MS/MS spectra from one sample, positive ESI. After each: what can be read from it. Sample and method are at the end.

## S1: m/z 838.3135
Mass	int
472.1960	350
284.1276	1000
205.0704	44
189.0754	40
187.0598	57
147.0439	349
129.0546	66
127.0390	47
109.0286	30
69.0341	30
Likely formula C39H51NO19 ([M+H]+, ion C39H52NO19+). Likely class: Organooxygen compounds. RT 316 s.
Peaks:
  127.0390 = C6H7O3+
  129.0546 = C6H9O3+
  147.0439 = C9H7O2+
  187.0598 = C8H11O5+
  189.0754 = C8H13O5+
  205.0704 = C8H13O6+
  284.1276 = C17H18NO3+
  472.1960 = C25H30NO8+

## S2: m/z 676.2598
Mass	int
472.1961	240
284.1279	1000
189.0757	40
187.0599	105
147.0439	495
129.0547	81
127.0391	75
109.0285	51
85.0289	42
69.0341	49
Likely formula C33H41NO14 ([M+H]+, ion C33H42NO14+). RT 316 s.
Peaks:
  69.0341 = C4H5O+
  85.0289 = C4H5O2+
  109.0285 = C6H5O2+
  127.0391 = C6H7O3+
  129.0547 = C6H9O3+
  147.0439 = C9H7O2+
  187.0599 = C8H11O5+
  284.1279 = C17H18NO3+
  472.1961 = C25H30NO8+

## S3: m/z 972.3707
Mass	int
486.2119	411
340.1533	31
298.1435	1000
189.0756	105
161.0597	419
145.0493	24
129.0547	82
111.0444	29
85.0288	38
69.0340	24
Composition C44H62NO23+; not identified further. Likely class: Organooxygen compounds. RT 318 s.
Peaks:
  129.0547 = C6H9O3+
  161.0597 = C10H9O2+
  189.0756 = C8H13O5+
  298.1435 = C18H20NO3+
  486.2119 = C26H32NO8+

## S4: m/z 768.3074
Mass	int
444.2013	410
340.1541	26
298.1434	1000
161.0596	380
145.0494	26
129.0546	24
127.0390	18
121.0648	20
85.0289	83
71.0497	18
Likely formula C36H49NO17 ([M+H]+, ion C36H50NO17+). Likely class: Organooxygen compounds. RT 320 s.
Peaks:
  85.0289 = C4H5O2+
  161.0596 = C10H9O2+
  298.1434 = C18H20NO3+
  444.2013 = C24H30NO7+

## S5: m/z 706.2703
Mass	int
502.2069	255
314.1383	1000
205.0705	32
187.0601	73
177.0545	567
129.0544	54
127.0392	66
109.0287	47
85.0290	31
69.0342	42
Likely formula C34H43NO15 ([M+H]+, ion C34H44NO15+). RT 320 s.
Peaks:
  69.0342 = C4H5O+
  109.0287 = C6H5O2+
  127.0392 = C6H7O3+
  129.0544 = C6H9O3+
  177.0545 = C10H9O3+
  187.0601 = C8H11O5+
  314.1383 = C18H20NO4+
  502.2069 = C26H32NO9+

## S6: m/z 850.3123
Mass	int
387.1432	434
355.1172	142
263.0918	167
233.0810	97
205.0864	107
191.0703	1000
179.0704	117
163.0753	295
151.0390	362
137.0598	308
Likely formula C40H48O19 ([M+NH4]+, ion C40H52NO19+). RT 322 s.
Peaks:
  137.0598 = C8H9O2+
  151.0390 = C8H7O3+
  163.0753 = C10H11O2+
  179.0704 = C10H11O3+
  191.0703 = C11H11O3+
  205.0864 = C12H13O3+
  233.0810 = C13H13O4+
  263.0918 = C14H15O5+
  355.1172 = C20H19O6+
  387.1432 = C21H23O7+

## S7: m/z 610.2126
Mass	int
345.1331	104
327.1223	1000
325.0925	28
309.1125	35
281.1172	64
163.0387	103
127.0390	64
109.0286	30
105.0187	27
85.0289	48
Likely formula C28H32O14 ([M+NH4]+, ion C28H36NO14+). RT 327 s.
Peaks:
  85.0289 = C4H5O2+
  127.0390 = C6H7O3+
  163.0387 = C9H7O3+
  281.1172 = C18H17O3+
  327.1223 = C19H19O5+
  345.1331 = C19H21O6+

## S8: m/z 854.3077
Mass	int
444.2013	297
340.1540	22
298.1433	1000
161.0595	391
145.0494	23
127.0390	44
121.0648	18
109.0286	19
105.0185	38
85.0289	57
Composition C39H52NO20+; not identified further. Likely class: Organooxygen compounds. RT 328 s.
Peaks:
  85.0289 = C4H5O2+
  127.0390 = C6H7O3+
  161.0595 = C10H9O2+
  298.1433 = C18H20NO3+
  444.2013 = C24H30NO7+

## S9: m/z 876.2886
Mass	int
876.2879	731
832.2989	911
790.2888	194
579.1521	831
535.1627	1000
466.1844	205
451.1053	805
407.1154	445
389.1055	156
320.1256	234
Likely formula C39H51NO20 ([M+Na]+, ion C39H51NNaO20+). Likely class: Organooxygen compounds. Another ion of the same compound would help confirm this. RT 329 s.
Peaks:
  320.1256 = C18H19NNaO3+
  389.1055 = C14H22NaO11+
  407.1154 = C14H24NaO12+
  451.1053 = C15H24NaO14+
  579.1521 = C21H32NaO17+
  790.2888 = C36H49NNaO17+
  832.2989 = C38H51NNaO18+
  876.2879 = precursor

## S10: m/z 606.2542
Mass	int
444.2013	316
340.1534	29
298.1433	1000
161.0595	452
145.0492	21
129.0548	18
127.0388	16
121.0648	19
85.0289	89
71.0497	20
Likely formula C30H39NO12 ([M+H]+, ion C30H40NO12+). Likely class: Organooxygen compounds. RT 329 s.
Peaks:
  85.0289 = C4H5O2+
  161.0595 = C10H9O2+
  298.1433 = C18H20NO3+
  444.2013 = C24H30NO7+
Possible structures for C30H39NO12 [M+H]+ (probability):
  COc1ccc(C=CC(=O)NCCc2ccc(OC3OC(C)C(O)C(O)C3OC3OC(CO)C(O)C(O)C3O)cc2)cc1 (in silico): 6%
  COc1ccc(C=CC(=O)NCCc2ccc(OC3OC(C)C(OC4OC(CO)C(O)C(O)C4O)C(O)C3O)cc2)cc1 (in silico): 4%
  COc1ccc(C=CC(=O)NCCc2ccc(OC3OC(C)C(O)C(OC4OC(CO)C(O)C(O)C4O)C3O)cc2)cc1 (in silico): 3%
  something else: 87%

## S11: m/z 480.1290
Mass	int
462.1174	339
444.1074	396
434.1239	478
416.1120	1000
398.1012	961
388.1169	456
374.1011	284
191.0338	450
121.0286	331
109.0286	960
Likely formula C25H21NO9 ([M+H]+, ion C25H22NO9+). RT 332 s.
Peaks:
  109.0286 = C6H5O2+
  121.0286 = C7H5O2+
  191.0338 = C10H7O4+
  374.1011 = C22H16NO5+
  388.1169 = C23H18NO5+
  398.1012 = C24H16NO5+
  416.1120 = C24H18NO6+
  434.1239 = C24H20NO7+
  444.1074 = C25H18NO7+
  462.1174 = C25H20NO8+

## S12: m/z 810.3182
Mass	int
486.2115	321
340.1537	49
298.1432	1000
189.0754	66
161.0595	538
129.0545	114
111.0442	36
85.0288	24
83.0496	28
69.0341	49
Likely formula C38H51NO18 ([M+H]+, ion C38H52NO18+). Likely class: Organooxygen compounds. RT 335 s.
Peaks:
  69.0341 = C4H5O+
  129.0545 = C6H9O3+
  161.0595 = C10H9O2+
  189.0754 = C8H13O5+
  298.1432 = C18H20NO3+
  340.1537 = C20H22NO4+
  486.2115 = C26H32NO8+

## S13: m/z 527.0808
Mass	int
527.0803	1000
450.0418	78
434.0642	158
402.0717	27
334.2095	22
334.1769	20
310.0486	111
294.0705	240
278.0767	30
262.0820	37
Not annotated. RT 340 s.

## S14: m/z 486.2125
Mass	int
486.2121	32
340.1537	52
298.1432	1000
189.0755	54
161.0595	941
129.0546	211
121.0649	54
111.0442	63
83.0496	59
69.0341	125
Likely formula C26H31NO8 ([M+H]+, ion C26H32NO8+). RT 341 s.
Peaks:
  69.0341 = C4H5O+
  83.0496 = C5H7O+
  111.0442 = C6H7O2+
  121.0649 = C8H9O+
  129.0546 = C6H9O3+
  161.0595 = C10H9O2+
  189.0755 = C8H13O5+
  298.1432 = C18H20NO3+
  340.1537 = C20H22NO4+
  486.2121 = precursor
Possible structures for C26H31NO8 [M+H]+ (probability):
  COc1ccc(C=CC(=O)NCCc2ccc(OC3OC(C)C(OC(C)=O)C(O)C3O)cc2)cc1 (in silico): 16%
  something else: 84%

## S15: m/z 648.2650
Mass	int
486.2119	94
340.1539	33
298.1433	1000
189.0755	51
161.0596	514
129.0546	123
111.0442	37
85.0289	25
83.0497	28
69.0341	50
Likely formula C32H41NO13 ([M+H]+, ion C32H42NO13+). Likely class: Organooxygen compounds. RT 341 s.
Peaks:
  69.0341 = C4H5O+
  129.0546 = C6H9O3+
  161.0596 = C10H9O2+
  189.0755 = C8H13O5+
  298.1433 = C18H20NO3+
  486.2119 = C26H32NO8+

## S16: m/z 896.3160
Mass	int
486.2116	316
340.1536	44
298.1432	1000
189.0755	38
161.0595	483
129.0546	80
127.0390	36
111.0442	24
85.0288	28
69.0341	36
Likely formula C41H53NO21 ([M+H]+, ion C41H54NO21+). Likely class: Organooxygen compounds. RT 342 s.
Peaks:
  129.0546 = C6H9O3+
  161.0595 = C10H9O2+
  298.1432 = C18H20NO3+
  340.1536 = C20H22NO4+
  486.2116 = C26H32NO8+

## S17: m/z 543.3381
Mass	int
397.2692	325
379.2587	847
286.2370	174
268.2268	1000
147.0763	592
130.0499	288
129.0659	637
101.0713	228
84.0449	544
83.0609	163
Likely formula C26H46N4O8 ([M+H]+, ion C26H47N4O8+). Likely class: Carboxylic acids and derivatives. RT 342 s.
Peaks:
  83.0609 = C4H7N2+
  84.0449 = C4H6NO+
  101.0713 = C4H9N2O+
  129.0659 = C5H9N2O2+
  130.0499 = C5H8NO3+
  147.0763 = C5H11N2O3+
  268.2268 = C16H30NO2+
  286.2370 = C16H32NO3+
  379.2587 = C21H35N2O4+
  397.2692 = C21H37N2O5+
Possible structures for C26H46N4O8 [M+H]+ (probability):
  NC(=O)CCC(NC(=O)CCCCCCCCCCCCCCC(=O)NC(CCC(N)=O)C(=O)O)C(=O)O (in silico): 15%
  something else: 85%

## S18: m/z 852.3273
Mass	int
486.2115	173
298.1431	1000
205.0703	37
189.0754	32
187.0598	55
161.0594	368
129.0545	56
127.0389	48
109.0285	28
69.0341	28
Likely formula C40H53NO19 ([M+H]+, ion C40H54NO19+). Likely class: Organooxygen compounds. RT 344 s.
Peaks:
  127.0389 = C6H7O3+
  129.0545 = C6H9O3+
  161.0594 = C10H9O2+
  187.0598 = C8H11O5+
  298.1431 = C18H20NO3+
  486.2115 = C26H32NO8+

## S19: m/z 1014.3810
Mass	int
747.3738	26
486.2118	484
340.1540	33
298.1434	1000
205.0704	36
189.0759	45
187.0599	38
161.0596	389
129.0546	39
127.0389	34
Composition C46H64NO24+; not identified further. Likely class: Organooxygen compounds. RT 344 s.
Peaks:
  161.0596 = C10H9O2+
  189.0759 = C8H13O5+
  298.1434 = C18H20NO3+
  486.2118 = C26H32NO8+

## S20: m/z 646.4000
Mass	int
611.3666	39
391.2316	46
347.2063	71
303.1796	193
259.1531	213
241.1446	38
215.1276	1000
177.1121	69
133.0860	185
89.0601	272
Likely formula C29H56O14 ([M+NH4]+, ion C29H60NO14+). RT 345 s.
Peaks:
  89.0601 = C4H9O2+
  133.0860 = C6H13O3+
  177.1121 = C8H17O4+
  215.1276 = C11H19O4+
  259.1531 = C13H23O5+
  303.1796 = C15H27O6+
  347.2063 = C17H31O7+
Possible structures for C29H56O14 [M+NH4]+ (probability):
  O=C(O)CCCCCCCC(=O)OCCOCCOCCOCCOCCOCCOCCOCCOCCOCCO (in silico): 16%
  something else: 84%

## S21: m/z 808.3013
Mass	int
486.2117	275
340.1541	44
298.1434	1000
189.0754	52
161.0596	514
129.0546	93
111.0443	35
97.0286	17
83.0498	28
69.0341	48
Likely formula C38H49NO18 ([M+H]+, ion C38H50NO18+). Likely class: Organooxygen compounds. RT 348 s.
Peaks:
  69.0341 = C4H5O+
  129.0546 = C6H9O3+
  161.0596 = C10H9O2+
  189.0754 = C8H13O5+
  298.1434 = C18H20NO3+
  340.1541 = C20H22NO4+
  486.2117 = C26H32NO8+

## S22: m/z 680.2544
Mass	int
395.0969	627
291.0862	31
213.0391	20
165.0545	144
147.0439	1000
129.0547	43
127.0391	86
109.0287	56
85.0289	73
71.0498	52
Likely formula C32H38O15 ([M+NH4]+, ion C32H42NO15+). Likely class: Cinnamic acids and derivatives. RT 351 s.
Peaks:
  71.0498 = C4H7O+
  85.0289 = C4H5O2+
  109.0287 = C6H5O2+
  127.0391 = C6H7O3+
  129.0547 = C6H9O3+
  147.0439 = C9H7O2+
  165.0545 = C9H9O3+
  395.0969 = C18H19O10+

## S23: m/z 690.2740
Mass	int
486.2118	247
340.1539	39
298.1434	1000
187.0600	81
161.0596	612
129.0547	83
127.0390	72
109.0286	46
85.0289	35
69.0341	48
Likely formula C34H43NO14 ([M+H]+, ion C34H44NO14+). Likely class: Organooxygen compounds. RT 354 s.
Peaks:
  69.0341 = C4H5O+
  109.0286 = C6H5O2+
  127.0390 = C6H7O3+
  129.0547 = C6H9O3+
  161.0596 = C10H9O2+
  187.0600 = C8H11O5+
  298.1434 = C18H20NO3+
  486.2118 = C26H32NO8+

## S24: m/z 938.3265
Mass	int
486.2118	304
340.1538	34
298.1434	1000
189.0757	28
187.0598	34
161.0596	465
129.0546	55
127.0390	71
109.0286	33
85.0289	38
Composition C43H56NO22+; not identified further. Likely class: Organooxygen compounds. RT 363 s.
Peaks:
  127.0390 = C6H7O3+
  129.0546 = C6H9O3+
  161.0596 = C10H9O2+
  298.1434 = C18H20NO3+
  486.2118 = C26H32NO8+

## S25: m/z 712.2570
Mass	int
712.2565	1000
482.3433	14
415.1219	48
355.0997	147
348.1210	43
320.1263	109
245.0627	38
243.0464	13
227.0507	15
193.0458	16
Likely formula C34H43NO14 ([M+Na]+, ion C34H43NNaO14+). Likely class: Organooxygen compounds. Another ion of the same compound would help confirm this. RT 365 s.
Peaks:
  245.0627 = C8H14NaO7+
  320.1263 = C18H19NNaO3+
  348.1210 = C19H19NNaO4+
  355.0997 = C14H20NaO9+
  712.2565 = precursor

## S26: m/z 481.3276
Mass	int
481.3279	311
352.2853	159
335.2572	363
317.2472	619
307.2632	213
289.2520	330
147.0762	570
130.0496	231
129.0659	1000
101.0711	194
Composition C26H45N2O6+; not identified further. Another ion of the same compound would help confirm this. RT 373 s.
Peaks:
  101.0711 = C4H9N2O+
  129.0659 = C5H9N2O2+
  130.0496 = C5H8NO3+
  147.0762 = C5H11N2O3+
  289.2520 = C20H33O+
  307.2632 = C20H35O2+
  317.2472 = C21H33O2+
  335.2572 = C21H35O3+
  352.2853 = C21H38NO3+
  481.3279 = precursor

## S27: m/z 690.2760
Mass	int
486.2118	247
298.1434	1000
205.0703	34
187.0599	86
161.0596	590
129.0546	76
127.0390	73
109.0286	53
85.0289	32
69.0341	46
Likely formula C34H43NO14 ([M+H]+, ion C34H44NO14+). Likely class: Organooxygen compounds. RT 376 s.
Peaks:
  69.0341 = C4H5O+
  109.0286 = C6H5O2+
  127.0390 = C6H7O3+
  129.0546 = C6H9O3+
  161.0596 = C10H9O2+
  187.0599 = C8H11O5+
  298.1434 = C18H20NO3+
  486.2118 = C26H32NO8+

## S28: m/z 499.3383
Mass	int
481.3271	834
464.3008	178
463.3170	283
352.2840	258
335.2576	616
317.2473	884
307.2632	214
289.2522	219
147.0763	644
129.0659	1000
Likely formula C26H46N2O7 ([M+H]+, ion C26H47N2O7+). RT 381 s.
Peaks:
  129.0659 = C5H9N2O2+
  147.0763 = C5H11N2O3+
  289.2522 = C20H33O+
  307.2632 = C20H35O2+
  317.2473 = C21H33O2+
  335.2576 = C21H35O3+
  352.2840 = C21H38NO3+
  463.3170 = C26H43N2O5+
  464.3008 = C26H42NO6+
  481.3271 = C26H45N2O6+

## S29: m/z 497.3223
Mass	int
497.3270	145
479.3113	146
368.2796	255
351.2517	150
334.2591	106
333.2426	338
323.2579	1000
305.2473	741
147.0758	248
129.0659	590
Composition C26H45N2O7+; not identified further. Likely class: Carboxylic acids and derivatives. RT 389 s.
Peaks:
  129.0659 = C5H9N2O2+
  147.0758 = C5H11N2O3+
  305.2473 = C20H33O2+
  323.2579 = C20H35O3+
  333.2426 = C21H33O3+
  334.2591 = C17H36NO5+
  351.2517 = C21H35O4+
  368.2796 = C21H38NO4+
  479.3113 = C26H43N2O6+
  497.3270 = precursor

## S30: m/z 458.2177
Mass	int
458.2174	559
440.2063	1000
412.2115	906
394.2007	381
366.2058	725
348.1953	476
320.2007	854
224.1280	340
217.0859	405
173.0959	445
Likely formula C25H31NO7 ([M+H]+, ion C25H32NO7+). RT 397 s.
Peaks:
  173.0959 = C12H13O+
  217.0859 = C13H13O3+
  224.1280 = C12H18NO3+
  320.2007 = C22H26NO+
  348.1953 = C23H26NO2+
  366.2058 = C23H28NO3+
  394.2007 = C24H28NO4+
  412.2115 = C24H30NO5+
  440.2063 = C25H30NO6+
  458.2174 = precursor

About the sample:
Organism: Teucrium scorodonia
Instrument: Orbitrap Fusion
Material: flower
Setting: botanical garden, adult live plants
Project: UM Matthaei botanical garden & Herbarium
